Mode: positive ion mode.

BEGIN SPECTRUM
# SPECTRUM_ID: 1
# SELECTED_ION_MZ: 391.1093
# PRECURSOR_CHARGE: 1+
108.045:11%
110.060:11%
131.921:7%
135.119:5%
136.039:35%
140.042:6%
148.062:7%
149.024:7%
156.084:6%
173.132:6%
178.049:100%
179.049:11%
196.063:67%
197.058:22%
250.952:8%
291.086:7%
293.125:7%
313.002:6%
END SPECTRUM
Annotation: Ion formula C18H19N2O8+; adduct and structure open. Elutes at 2.2 min.
Peak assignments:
  110.060: C6H8NO+
  136.039: C7H6NO2+
  149.024: C8H5O3+
  178.049: C9H8NO3+
  179.049: C13H7O+
  196.063: C12H8N2O+•
  197.058: C13H9O2+ loss of C5H10N2O6
  291.086: C15H15O6+ loss of C3H4N2O2

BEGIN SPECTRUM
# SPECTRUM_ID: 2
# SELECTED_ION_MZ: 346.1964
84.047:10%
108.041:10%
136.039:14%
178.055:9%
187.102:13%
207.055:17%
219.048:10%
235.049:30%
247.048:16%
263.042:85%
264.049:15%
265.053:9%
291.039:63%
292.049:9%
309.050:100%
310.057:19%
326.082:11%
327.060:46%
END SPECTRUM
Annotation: Unassigned. Elutes at 2.6 min.

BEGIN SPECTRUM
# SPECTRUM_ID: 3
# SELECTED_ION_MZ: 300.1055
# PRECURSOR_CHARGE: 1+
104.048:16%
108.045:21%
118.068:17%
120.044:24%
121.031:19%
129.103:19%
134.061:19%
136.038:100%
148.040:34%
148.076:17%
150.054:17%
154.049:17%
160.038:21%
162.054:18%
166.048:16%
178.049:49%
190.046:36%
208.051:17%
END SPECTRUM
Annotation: Ion formula C13H18NO7+; adduct and structure open. Elutes at 2.7 min.
Peak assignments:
  108.045: C6H6NO+ loss of C7H12O6
  120.044: C7H6NO+ loss of C6H12O6
  136.038: C7H6NO2+ loss of C6H12O5
  148.040: C8H6NO2+ loss of C5H12O5
  148.076: C9H10NO+ loss of C4H8O6
  150.054: C8H8NO2+ loss of C5H10O5
  154.049: C7H8NO3+ loss of C6H10O4
  160.038: C9H6NO2+ loss of C4H12O5
  162.054: C9H8NO2+ loss of C4H10O5
  178.049: C9H8NO3+ loss of C4H10O4

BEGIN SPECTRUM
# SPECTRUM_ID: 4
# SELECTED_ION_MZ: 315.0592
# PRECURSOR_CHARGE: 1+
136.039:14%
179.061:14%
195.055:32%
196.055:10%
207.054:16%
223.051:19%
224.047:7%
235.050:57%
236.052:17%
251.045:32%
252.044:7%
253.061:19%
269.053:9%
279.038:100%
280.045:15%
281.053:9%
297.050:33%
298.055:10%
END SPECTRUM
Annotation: Ion C15H11N2O6+, likely [M+H]+ of C15H10N2O6; structure open. Elutes at 2.8 min.
Peak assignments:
  136.039: C7H6NO2+ loss of C8H5NO4
  179.061: C12H7N2+ loss of C3H4O6
  195.055: C12H7N2O+ loss of C3H4O5
  207.054: C13H7N2O+ loss of C2H4O5
  297.050: C15H9N2O5+ loss of H2O

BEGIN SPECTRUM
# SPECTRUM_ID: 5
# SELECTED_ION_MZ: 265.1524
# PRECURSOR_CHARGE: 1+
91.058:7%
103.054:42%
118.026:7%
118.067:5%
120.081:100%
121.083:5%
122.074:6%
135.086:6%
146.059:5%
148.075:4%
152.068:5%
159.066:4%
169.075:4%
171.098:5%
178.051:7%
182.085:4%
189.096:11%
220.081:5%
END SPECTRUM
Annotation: Ion C14H21N2O3+, likely [M+H]+ of C14H20N2O3; structure open. Likely class: Carboxylic acids and derivatives. Elutes at 2.8 min.
Peak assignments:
  103.054: C8H7+ loss of C6H14N2O3
  120.081: C8H10N+ loss of C6H11NO3
  146.059: C9H8NO+ loss of C5H13NO2
  148.075: C9H10NO+ loss of C5H11NO2
  169.075: C11H9N2+ loss of C3H12O3

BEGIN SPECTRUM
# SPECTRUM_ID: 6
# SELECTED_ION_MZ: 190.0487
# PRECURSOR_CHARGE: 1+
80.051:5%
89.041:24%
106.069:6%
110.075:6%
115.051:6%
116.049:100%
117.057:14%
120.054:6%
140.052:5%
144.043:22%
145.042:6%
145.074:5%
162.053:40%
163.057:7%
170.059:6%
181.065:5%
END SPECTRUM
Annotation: Ion formula C10H8NO3+; adduct and structure open. This ion alone may not settle the call. Elutes at 2.8 min.
Peak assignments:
  116.049: C8H6N+ loss of C2H2O3
  117.057: C8H7N+•
  144.043: C9H6NO+ loss of CH2O2

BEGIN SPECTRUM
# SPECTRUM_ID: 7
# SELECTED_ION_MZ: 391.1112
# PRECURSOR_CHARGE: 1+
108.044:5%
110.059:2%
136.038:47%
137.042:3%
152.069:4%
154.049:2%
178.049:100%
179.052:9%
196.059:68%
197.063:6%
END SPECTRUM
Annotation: Ion formula C18H19N2O8+; adduct and structure open. Elutes at 2.9 min.
Peak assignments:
  108.044: C6H6NO+
  136.038: C7H6NO2+
  178.049: C9H8NO3+
  196.059: C9H10NO4+ loss of C9H9NO4

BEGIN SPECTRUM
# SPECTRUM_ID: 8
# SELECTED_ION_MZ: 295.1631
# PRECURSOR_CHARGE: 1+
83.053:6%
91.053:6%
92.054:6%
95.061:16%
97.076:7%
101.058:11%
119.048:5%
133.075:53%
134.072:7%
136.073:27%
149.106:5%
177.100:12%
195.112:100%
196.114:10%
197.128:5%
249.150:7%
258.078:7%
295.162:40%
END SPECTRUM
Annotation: Ion formula C15H23N2O4+; adduct and structure open. Elutes at 3.0 min.
Peak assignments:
  91.053: C7H7+
  95.061: C5H7N2+
  97.076: C5H9N2+ loss of C10H14O4
  133.075: C8H9N2+ loss of C7H14O4
  149.106: C9H13N2+ loss of C6H10O4
  195.112: C10H15N2O2+ loss of C5H8O2
  197.128: C10H17N2O2+ loss of C5H6O2
  295.162: C15H23N2O4+ (precursor)

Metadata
Organisms in the study include: Homo sapiens, Bacteria
MS platform: Orbitrap Fusion
Study design: Fecal samples from patients with ulcerative colitis of varying endoscopic severity were profiled by metabolomics and TMT metaproteomics. The design compares severity groups (UC 1 to 5) based on clinical endoscopic scores.
Preparation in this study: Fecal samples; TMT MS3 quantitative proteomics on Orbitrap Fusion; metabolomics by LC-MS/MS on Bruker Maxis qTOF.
Title: UC Severity Multiomics MSV000082094
